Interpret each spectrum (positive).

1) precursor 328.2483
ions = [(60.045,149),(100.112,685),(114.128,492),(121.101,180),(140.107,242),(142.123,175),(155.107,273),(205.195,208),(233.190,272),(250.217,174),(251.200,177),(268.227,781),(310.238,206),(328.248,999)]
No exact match. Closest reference: 8-hydroxy-8-(3-octyloxiran-2-yl)octanoic acid, CCCCCCCCC1OC1C(O)CCCCCCC(=O)O ([M+CH3CN+H]+ 356.2795), shifted by -28.0313 (-C2H4). Likely C16H30O4, observed as [M+CH3CN+H]+. Likely change: C2H4 fewer (chain two carbons shorter). The link is tentative. Retention 5.2 min.
Annotated peaks: 60.045: C2H6NO+ | 114.128: C7H16N+ | 121.101: C9H13+ | 140.107: C8H14NO+ | 142.123: C8H16NO+ | 155.107: C9H15O2+ | 205.195: C15H25+ | 233.190: C16H25O+ loss of C2H9NO3 | 250.217: C16H28NO+ loss of C2H6O3 | 251.200: C16H27O2+ loss of C2H7NO2 | 268.227: C16H30NO2+ loss of C2H4O2 | 310.238: C18H32NO3+ loss of H2O | 328.248: C18H34NO4+ (precursor)

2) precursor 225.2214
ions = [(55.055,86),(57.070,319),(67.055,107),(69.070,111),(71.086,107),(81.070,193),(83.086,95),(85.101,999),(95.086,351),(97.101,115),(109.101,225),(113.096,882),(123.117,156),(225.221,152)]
Ion formula C15H29O+; adduct and structure open. Retention 6.5 min.
Annotated peaks: 55.055: C4H7+ | 57.070: C4H9+ | 67.055: C5H7+ | 69.070: C5H9+ | 71.086: C5H11+ | 81.070: C6H9+ | 83.086: C6H11+ | 85.101: C6H13+ | 95.086: C7H11+ | 97.101: C7H13+ | 109.101: C8H13+ | 113.096: C7H13O+ | 123.117: C9H15+ | 225.221: C15H29O+ (precursor)

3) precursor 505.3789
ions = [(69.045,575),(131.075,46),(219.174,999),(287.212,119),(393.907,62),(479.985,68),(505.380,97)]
Ion formula C33H49N2O2+; adduct and structure open. Retention 6.8 min.
Annotated peaks: 69.045: C3H5N2+ | 219.174: C15H23O+ | 287.212: C18H27N2O+ | 505.380: C33H49N2O2+ (precursor)

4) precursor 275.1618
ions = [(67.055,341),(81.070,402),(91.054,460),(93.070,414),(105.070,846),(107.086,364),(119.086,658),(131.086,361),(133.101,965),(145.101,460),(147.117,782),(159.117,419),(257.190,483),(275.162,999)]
Ion formula C15H24NaO3+; adduct and structure open. Another ion of the same compound would help confirm this. Retention 5.5 min.
Annotated peaks: 67.055: C5H7+ | 81.070: C6H9+ | 91.054: C7H7+ | 93.070: C7H9+ | 105.070: C8H9+ | 107.086: C8H11+ | 119.086: C9H11+ | 131.086: C10H11+ | 133.101: C10H13+ | 145.101: C11H13+ | 147.117: C11H15+ | 159.117: C12H15+ | 275.162: C15H24NaO3+ (precursor)

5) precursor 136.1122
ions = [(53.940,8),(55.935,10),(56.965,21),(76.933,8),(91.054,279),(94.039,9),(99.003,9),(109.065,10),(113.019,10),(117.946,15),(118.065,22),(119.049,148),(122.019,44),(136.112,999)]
Ion formula C9H14N+; adduct and structure open. Retention 0.4 min.
Annotated peaks: 91.054: C7H7+ loss of C2H7N | 136.112: C9H14N+ (precursor)

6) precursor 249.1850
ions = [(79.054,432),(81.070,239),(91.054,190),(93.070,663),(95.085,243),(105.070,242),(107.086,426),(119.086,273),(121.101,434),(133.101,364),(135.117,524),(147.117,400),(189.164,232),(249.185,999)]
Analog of FA 20:4; mass difference -56.0626, -C4H8. Likely C16H24O2, observed as [M+H]+. Reads as C4H8 fewer (shorter chain). Treat the relationship as a lead only. Retention 5.4 min.
Annotated peaks: 79.054: C6H7+ | 81.070: C6H9+ | 91.054: C7H7+ | 93.070: C7H9+ | 95.085: C7H11+ | 105.070: C8H9+ | 107.086: C8H11+ | 119.086: C9H11+ | 121.101: C9H13+ | 133.101: C10H13+ | 135.117: C10H15+ | 147.117: C11H15+ | 189.164: C14H21+ loss of C2H4O2 | 249.185: C16H25O2+ (precursor)

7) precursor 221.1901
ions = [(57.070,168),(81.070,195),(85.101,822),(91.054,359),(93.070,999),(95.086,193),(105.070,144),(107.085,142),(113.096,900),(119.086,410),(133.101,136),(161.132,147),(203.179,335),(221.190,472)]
Ion formula C15H25O+; adduct and structure open. Retention 5.0 min.
Annotated peaks: 57.070: C4H9+ | 81.070: C6H9+ | 85.101: C6H13+ | 91.054: C7H7+ | 93.070: C7H9+ | 95.086: C7H11+ | 105.070: C8H9+ | 107.085: C8H11+ | 113.096: C7H13O+ | 119.086: C9H11+ | 133.101: C10H13+ loss of C5H12O | 161.132: C12H17+ loss of C3H8O | 203.179: C15H23+ loss of H2O | 221.190: C15H25O+ (precursor)

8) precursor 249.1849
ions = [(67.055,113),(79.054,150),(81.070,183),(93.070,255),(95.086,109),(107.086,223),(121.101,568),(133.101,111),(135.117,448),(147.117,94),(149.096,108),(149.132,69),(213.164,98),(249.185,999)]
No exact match. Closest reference: FA 18:3;O ([M+H-H2O]+ 277.2162), shifted by -28.0313 (-C2H4). That gives C16H25O2+. The scaffold is a hypothesis. Retention 6.5 min.
Annotated peaks: 67.055: C5H7+ | 79.054: C6H7+ | 81.070: C6H9+ | 93.070: C7H9+ | 95.086: C7H11+ | 107.086: C8H11+ | 121.101: C9H13+ | 133.101: C10H13+ | 135.117: C10H15+ | 147.117: C11H15+ | 149.096: C10H13O+ | 149.132: C11H17+ | 213.164: C16H21+ loss of 2 H2O | 249.185: C16H25O2+ (precursor)

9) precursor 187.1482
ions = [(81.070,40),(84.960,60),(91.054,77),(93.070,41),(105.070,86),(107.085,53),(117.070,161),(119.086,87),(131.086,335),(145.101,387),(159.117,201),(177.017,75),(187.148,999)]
Ion formula C14H19+; adduct and structure open. Retention 5.3 min.
Annotated peaks: 81.070: C6H9+ | 91.054: C7H7+ loss of C7H12 | 93.070: C7H9+ loss of C7H10 | 105.070: C8H9+ loss of C6H10 | 107.085: C8H11+ loss of C6H8 | 117.070: C9H9+ loss of C5H10 | 119.086: C9H11+ loss of C5H8 | 131.086: C10H11+ loss of C4H8 | 145.101: C11H13+ loss of C3H6 | 159.117: C12H15+ loss of C2H4 | 187.148: C14H19+ (precursor)

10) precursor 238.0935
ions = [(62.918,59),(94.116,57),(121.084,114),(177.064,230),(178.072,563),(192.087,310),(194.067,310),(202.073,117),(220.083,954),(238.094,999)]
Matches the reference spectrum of Biopterin. Formula C9H11N5O3, ion [M+H]+, structure CC(O)C(O)c1cnc2[nH]c(N)nc(=O)c2n1. Retention 0.5 min.
Annotated peaks: 177.064: C7H7N5O+• | 178.072: C7H8N5O+ loss of C2H4O2 | 194.067: C7H8N5O2+ loss of C2H4O | 202.073: C9H8N5O+ loss of 2 H2O | 220.083: C9H10N5O2+ loss of H2O | 238.094: C9H12N5O3+ (precursor)

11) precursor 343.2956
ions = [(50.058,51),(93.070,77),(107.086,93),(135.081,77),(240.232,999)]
Ion formula C19H39N2O3+; adduct and structure open. Likely class: Carboxylic acids and derivatives. Retention 5.0 min.
Annotated peaks: 93.070: C7H9+ | 107.086: C8H11+ | 135.081: C9H11O+ | 240.232: C15H30NO+

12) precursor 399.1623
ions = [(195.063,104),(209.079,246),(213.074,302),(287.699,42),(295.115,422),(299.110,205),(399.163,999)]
Likely formula C17H28O9 ([M+Na]+, ion C17H28NaO9+). Retention 4.4 min.
Chance of each structure for C17H28O9 [M+Na]+: 20% COC(=O)CC(C)OC(=O)CC(C)OC(=O)CC(C)OC(=O)CC(C)O (in silico) | 80% none of these
Annotated peaks: 195.063: C8H12NaO4+ | 209.079: C9H14NaO4+ | 213.074: C8H14NaO5+ | 295.115: C13H20NaO6+ | 299.110: C12H20NaO7+ | 399.163: C17H28NaO9+ (precursor)

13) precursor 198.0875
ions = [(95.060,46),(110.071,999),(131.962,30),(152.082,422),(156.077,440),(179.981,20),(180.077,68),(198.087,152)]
Putatively N-Acetylhistidine (C8H11N3O3, [M+H]+): C(C)(=O)NC(Cc1c[nH]cn1)C(=O)O. Belongs to Organic acids and derivatives / Carboxylic acids and derivatives. Retention 0.3 min.
Annotated peaks: 95.060: C5H7N2+ | 110.071: C5H8N3+ histidine immonium | 152.082: C7H10N3O+ loss of CH2O2 | 156.077: C6H10N3O2+ loss of C2H2O | 180.077: C8H10N3O2+ loss of H2O | 198.087: C8H12N3O3+ (precursor)

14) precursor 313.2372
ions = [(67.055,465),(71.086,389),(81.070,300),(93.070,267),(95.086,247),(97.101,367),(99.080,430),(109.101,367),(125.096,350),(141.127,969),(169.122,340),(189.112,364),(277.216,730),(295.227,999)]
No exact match. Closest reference: FA 18:1;O2 ([M+H-H2O]+ 297.2424), shifted by +15.9949 (+O). That gives C18H33O4+. The scaffold is a hypothesis. Retention 4.8 min.
Annotated peaks: 67.055: C5H7+ | 71.086: C5H11+ | 81.070: C6H9+ | 93.070: C7H9+ | 95.086: C7H11+ | 97.101: C7H13+ | 99.080: C6H11O+ | 109.101: C8H13+ | 125.096: C8H13O+ | 169.122: C10H17O2+ | 189.112: C9H17O4+ | 277.216: C18H29O2+ loss of 2 H2O | 295.227: C18H31O3+ loss of H2O

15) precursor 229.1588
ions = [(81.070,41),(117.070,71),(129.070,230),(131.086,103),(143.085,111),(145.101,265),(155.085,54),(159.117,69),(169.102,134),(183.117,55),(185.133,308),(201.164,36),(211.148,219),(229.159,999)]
Ion formula C16H21O+; adduct and structure open. Retention 5.2 min.
Annotated peaks: 81.070: C6H9+ | 117.070: C9H9+ | 129.070: C10H9+ | 131.086: C10H11+ loss of C6H10O | 143.085: C11H11+ loss of C5H10O | 145.101: C11H13+ loss of C5H8O | 155.085: C12H11+ loss of C4H10O | 159.117: C12H15+ loss of C4H6O | 169.102: C13H13+ loss of C3H8O | 183.117: C14H15+ loss of C2H6O | 185.133: C14H17+ loss of C2H4O | 201.164: C15H21+ loss of CO | 211.148: C16H19+ loss of H2O | 229.159: C16H21O+ (precursor)

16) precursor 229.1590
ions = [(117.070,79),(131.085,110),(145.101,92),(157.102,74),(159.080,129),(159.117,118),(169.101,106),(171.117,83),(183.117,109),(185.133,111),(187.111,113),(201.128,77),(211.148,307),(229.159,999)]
Ion formula C16H21O+; adduct and structure open. Retention 4.6 min.
Annotated peaks: 117.070: C9H9+ | 131.085: C10H11+ loss of C6H10O | 145.101: C11H13+ loss of C5H8O | 157.102: C12H13+ loss of C4H8O | 159.080: C11H11O+ loss of C5H10 | 159.117: C12H15+ loss of C4H6O | 169.101: C13H13+ loss of C3H8O | 171.117: C13H15+ loss of C3H6O | 183.117: C14H15+ loss of C2H6O | 185.133: C14H17+ loss of C2H4O | 187.111: C13H15O+ loss of C3H6 | 201.128: C14H17O+ loss of C2H4 | 211.148: C16H19+ loss of H2O | 229.159: C16H21O+ (precursor)

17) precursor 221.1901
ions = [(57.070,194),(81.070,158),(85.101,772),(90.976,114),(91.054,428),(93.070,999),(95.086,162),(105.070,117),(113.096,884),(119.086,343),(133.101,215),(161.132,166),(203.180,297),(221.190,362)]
Ion formula C15H25O+; adduct and structure open. Retention 5.5 min.
Annotated peaks: 57.070: C4H9+ | 81.070: C6H9+ | 85.101: C6H13+ | 91.054: C7H7+ | 93.070: C7H9+ | 95.086: C7H11+ | 105.070: C8H9+ | 113.096: C7H13O+ | 119.086: C9H11+ | 133.101: C10H13+ loss of C5H12O | 161.132: C12H17+ loss of C3H8O | 203.180: C15H23+ loss of H2O | 221.190: C15H25O+ (precursor)

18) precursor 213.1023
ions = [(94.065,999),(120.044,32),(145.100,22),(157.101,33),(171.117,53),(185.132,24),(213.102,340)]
1,3-Diphenylurea, O=C(Nc1ccccc1)Nc1ccccc1; C13H12N2O, [M+H]+. No standard was run. Likely class: Benzene and substituted derivatives. Retention 4.7 min.
Chance of each structure for C13H12N2O [M+H]+: 96% 1,3-Diphenylurea, O=C(Nc1ccccc1)Nc1ccccc1 | 4% none of these
Annotated peaks: 94.065: C6H8N+ (piece *Nc1ccccc1) | 213.102: C13H13N2O+ (precursor)

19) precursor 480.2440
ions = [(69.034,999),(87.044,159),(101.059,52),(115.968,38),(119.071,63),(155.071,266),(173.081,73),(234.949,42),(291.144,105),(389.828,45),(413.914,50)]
Likely formula C21H34O11 ([M+NH4]+, ion C21H38NO11+). Likely class: Carboxylic acids and derivatives. Retention 4.9 min.
Chance of each structure for C21H34O11 [M+NH4]+: 20% COC(=O)CC(C)OC(=O)CC(C)OC(=O)CC(C)OC(=O)CC(C)OC(=O)CC(C)O (in silico) | 80% none of these
Annotated peaks: 69.034: C4H5O+ | 87.044: C4H7O2+ | 101.059: C5H9O2+ | 119.071: C5H11O3+ | 155.071: C8H11O3+ | 173.081: C8H13O4+ | 291.144: C13H23O7+

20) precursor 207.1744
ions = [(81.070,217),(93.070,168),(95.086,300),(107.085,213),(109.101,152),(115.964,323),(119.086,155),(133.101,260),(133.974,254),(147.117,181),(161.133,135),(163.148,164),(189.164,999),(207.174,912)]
Ion formula C14H23O+; adduct and structure open. Retention 6.8 min.
Annotated peaks: 81.070: C6H9+ | 93.070: C7H9+ | 95.086: C7H11+ | 107.085: C8H11+ | 109.101: C8H13+ loss of C6H10O | 119.086: C9H11+ loss of C5H12O | 133.101: C10H13+ loss of C4H10O | 147.117: C11H15+ loss of C3H8O | 161.133: C12H17+ loss of C2H6O | 163.148: C12H19+ loss of C2H4O | 189.164: C14H21+ loss of H2O | 207.174: C14H23O+ (precursor)

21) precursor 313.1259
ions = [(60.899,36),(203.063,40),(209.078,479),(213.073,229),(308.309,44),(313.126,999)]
Ion formula C13H22NaO7+; adduct and structure open. Retention 3.7 min.
Chance of each structure for C13H22O7 [M+Na]+: 33% COC(=O)CC(C)OC(=O)CC(C)OC(=O)CC(C)O | 67% none of these
Annotated peaks: 209.078: C9H14NaO4+ | 213.073: C8H14NaO5+ | 313.126: C13H22NaO7+ (precursor)

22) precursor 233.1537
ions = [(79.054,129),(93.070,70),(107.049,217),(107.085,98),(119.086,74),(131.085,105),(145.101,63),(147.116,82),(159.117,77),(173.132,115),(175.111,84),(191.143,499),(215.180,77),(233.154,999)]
Ion formula C15H21O2+; adduct and structure open. Retention 4.8 min.
Annotated peaks: 79.054: C6H7+ | 93.070: C7H9+ | 107.049: C7H7O+ | 107.085: C8H11+ | 119.086: C9H11+ | 131.085: C10H11+ | 145.101: C11H13+ loss of C4H8O2 | 147.116: C11H15+ loss of C4H6O2 | 159.117: C12H15+ loss of C3H6O2 | 173.132: C13H17+ loss of C2H4O2 | 175.111: C12H15O+ loss of C3H6O | 191.143: C13H19O+ loss of C2H2O | 233.154: C15H21O2+ (precursor)

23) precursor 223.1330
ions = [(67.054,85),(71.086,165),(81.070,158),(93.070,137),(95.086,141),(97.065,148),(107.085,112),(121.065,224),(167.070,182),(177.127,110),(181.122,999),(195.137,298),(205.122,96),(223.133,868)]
Ion formula C13H19O3+; adduct and structure open. Retention 4.5 min.
Annotated peaks: 67.054: C5H7+ | 71.086: C5H11+ | 81.070: C6H9+ | 93.070: C7H9+ | 95.086: C7H11+ | 97.065: C6H9O+ | 107.085: C8H11+ | 121.065: C8H9O+ | 167.070: C9H11O3+ loss of C4H8 | 177.127: C12H17O+ loss of CH2O2 | 181.122: C11H17O2+ loss of C2H2O | 195.137: C12H19O2+ loss of CO | 205.122: C13H17O2+ loss of H2O | 223.133: C13H19O3+ (precursor)

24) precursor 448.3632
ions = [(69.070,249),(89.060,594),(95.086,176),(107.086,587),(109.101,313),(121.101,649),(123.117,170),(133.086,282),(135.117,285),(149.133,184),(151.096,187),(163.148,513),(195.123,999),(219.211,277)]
Likely formula C24H46O6 ([M+NH4]+, ion C24H50NO6+). Retention 6.2 min.
Annotated peaks: 69.070: C5H9+ | 95.086: C7H11+ | 107.086: C8H11+ | 109.101: C8H13+ | 121.101: C9H13+ | 123.117: C9H15+ | 135.117: C10H15+ | 149.133: C11H17+ | 151.096: C6H15O4+ | 163.148: C12H19+ | 195.123: C8H19O5+ | 219.211: C16H27+

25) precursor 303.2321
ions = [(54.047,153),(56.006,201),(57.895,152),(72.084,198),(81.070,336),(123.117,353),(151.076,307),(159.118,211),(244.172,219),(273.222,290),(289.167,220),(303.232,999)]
Ion formula C20H31O2+; adduct and structure open. Retention 5.8 min.
Annotated peaks: 81.070: C6H9+ | 123.117: C9H15+ | 151.076: C9H11O2+ | 159.118: C12H15+ | 273.222: C19H29O+ loss of CH2O | 303.232: C20H31O2+ (precursor)

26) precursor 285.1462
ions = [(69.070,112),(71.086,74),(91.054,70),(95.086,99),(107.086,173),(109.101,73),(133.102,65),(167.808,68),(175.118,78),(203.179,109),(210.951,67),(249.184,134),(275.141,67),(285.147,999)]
Ion formula C16H22NaO3+; adduct and structure open. Another ion of the same compound would help confirm this. Retention 5.3 min.
Annotated peaks: 69.070: C5H9+ | 71.086: C5H11+ | 91.054: C7H7+ | 95.086: C7H11+ | 107.086: C8H11+ | 109.101: C8H13+ | 133.102: C10H13+ | 285.147: C16H22NaO3+ (precursor)

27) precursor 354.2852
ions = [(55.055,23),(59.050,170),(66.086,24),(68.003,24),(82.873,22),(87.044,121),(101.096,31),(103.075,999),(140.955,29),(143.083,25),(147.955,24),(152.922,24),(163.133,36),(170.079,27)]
Likely formula C17H36O6 ([M+NH4]+, ion C17H40NO6+). Likely class: Organooxygen compounds. Retention 5.7 min.
Chance of each structure for C17H36O6 [M+NH4]+: 42% CCCCOCCOCCOCOCCOCCOCCCC | 58% none of these
Annotated peaks: 59.050: C3H7O+ | 87.044: C4H7O2+ | 103.075: C5H11O2+

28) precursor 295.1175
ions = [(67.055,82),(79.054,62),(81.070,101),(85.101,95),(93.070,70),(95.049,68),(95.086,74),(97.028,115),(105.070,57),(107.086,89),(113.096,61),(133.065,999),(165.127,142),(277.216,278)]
Ion formula C15H19O6+; adduct and structure open. Retention 5.6 min.
Annotated peaks: 67.055: C5H7+ | 79.054: C6H7+ | 81.070: C6H9+ | 85.101: C6H13+ | 93.070: C7H9+ | 95.049: C6H7O+ | 95.086: C7H11+ | 97.028: C5H5O2+ | 105.070: C8H9+ | 107.086: C8H11+ | 113.096: C7H13O+ | 133.065: C9H9O+ | 165.127: C11H17O+

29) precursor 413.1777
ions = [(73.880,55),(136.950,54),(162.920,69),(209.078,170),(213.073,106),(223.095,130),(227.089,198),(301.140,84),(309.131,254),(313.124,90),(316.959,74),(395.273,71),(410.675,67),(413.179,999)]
Likely formula C18H30O9 ([M+Na]+, ion C18H30NaO9+). Retention 4.7 min.
Chance of each structure for C18H30O9 [M+Na]+: 19% CCOC(=O)CC(C)OC(=O)CC(C)OC(=O)CC(C)OC(=O)CC(C)O (in silico) | 81% none of these
Annotated peaks: 209.078: C9H14NaO4+ | 213.073: C8H14NaO5+ | 223.095: C10H16NaO4+ | 227.089: C9H16NaO5+ | 309.131: C14H22NaO6+ | 413.179: C18H30NaO9+ (precursor)

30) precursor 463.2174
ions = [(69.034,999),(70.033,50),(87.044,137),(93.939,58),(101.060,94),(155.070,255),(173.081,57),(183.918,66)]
Ion formula C21H35O11+; adduct and structure open. Likely class: Carboxylic acids and derivatives. Retention 4.9 min.
Annotated peaks: 69.034: C4H5O+ | 87.044: C4H7O2+ | 101.060: C5H9O2+ | 155.070: C8H11O3+ | 173.081: C8H13O4+

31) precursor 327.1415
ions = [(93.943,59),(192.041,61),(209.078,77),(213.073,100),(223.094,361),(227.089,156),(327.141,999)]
Likely formula C14H24O7 ([M+Na]+, ion C14H24NaO7+). Retention 4.2 min.
Chance of each structure for C14H24O7 [M+Na]+: 23% CCOC(=O)CC(C)OC(=O)CC(C)OC(=O)CC(C)O | 3% 6-[4-(4-hydroxybutanoyloxy)butanoyloxy]hexanoic acid, O=C(O)CCCCCOC(=O)CCCOC(=O)CCCO | 74% none of these
Annotated peaks: 209.078: C9H14NaO4+ | 213.073: C8H14NaO5+ | 223.094: C10H16NaO4+ | 227.089: C9H16NaO5+ | 327.141: C14H24NaO7+ (precursor)

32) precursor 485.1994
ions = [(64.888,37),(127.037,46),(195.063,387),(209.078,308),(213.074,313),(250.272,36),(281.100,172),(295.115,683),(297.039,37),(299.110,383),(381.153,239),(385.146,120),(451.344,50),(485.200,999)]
Likely formula C21H34O11 ([M+Na]+, ion C21H34NaO11+). Likely class: Carboxylic acids and derivatives. Retention 4.9 min.
Chance of each structure for C21H34O11 [M+Na]+: 23% COC(=O)CC(C)OC(=O)CC(C)OC(=O)CC(C)OC(=O)CC(C)OC(=O)CC(C)O (in silico) | 77% none of these
Annotated peaks: 127.037: C4H8NaO3+ | 195.063: C8H12NaO4+ | 209.078: C9H14NaO4+ | 213.074: C8H14NaO5+ | 281.100: C12H18NaO6+ | 295.115: C13H20NaO6+ | 299.110: C12H20NaO7+ | 381.153: C17H26NaO8+ | 385.146: C16H26NaO9+ | 485.200: C21H34NaO11+ (precursor)

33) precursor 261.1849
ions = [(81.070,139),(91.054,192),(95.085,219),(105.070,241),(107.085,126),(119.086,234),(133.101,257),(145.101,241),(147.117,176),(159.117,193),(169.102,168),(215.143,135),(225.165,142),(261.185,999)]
Ion formula C17H25O2+; adduct and structure open. Retention 5.4 min.
Annotated peaks: 81.070: C6H9+ | 91.054: C7H7+ | 95.085: C7H11+ | 105.070: C8H9+ | 107.085: C8H11+ | 119.086: C9H11+ | 133.101: C10H13+ | 145.101: C11H13+ | 147.117: C11H15+ | 159.117: C12H15+ | 215.143: C15H19O+ loss of C2H6O | 261.185: C17H25O2+ (precursor)

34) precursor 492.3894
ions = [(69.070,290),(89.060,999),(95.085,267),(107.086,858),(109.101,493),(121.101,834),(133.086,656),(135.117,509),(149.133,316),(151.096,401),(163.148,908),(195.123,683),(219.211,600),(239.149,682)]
Likely formula C26H50O7 ([M+NH4]+, ion C26H54NO7+). Retention 6.2 min.
Annotated peaks: 69.070: C5H9+ | 95.085: C7H11+ | 107.086: C8H11+ | 109.101: C8H13+ | 121.101: C9H13+ | 135.117: C10H15+ | 149.133: C11H17+ | 151.096: C6H15O4+ | 163.148: C12H19+ | 195.123: C8H19O5+ | 219.211: C16H27+ | 239.149: C10H23O6+

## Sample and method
Source given for the study: environmental samples
Acquired on: Q Exactive
Study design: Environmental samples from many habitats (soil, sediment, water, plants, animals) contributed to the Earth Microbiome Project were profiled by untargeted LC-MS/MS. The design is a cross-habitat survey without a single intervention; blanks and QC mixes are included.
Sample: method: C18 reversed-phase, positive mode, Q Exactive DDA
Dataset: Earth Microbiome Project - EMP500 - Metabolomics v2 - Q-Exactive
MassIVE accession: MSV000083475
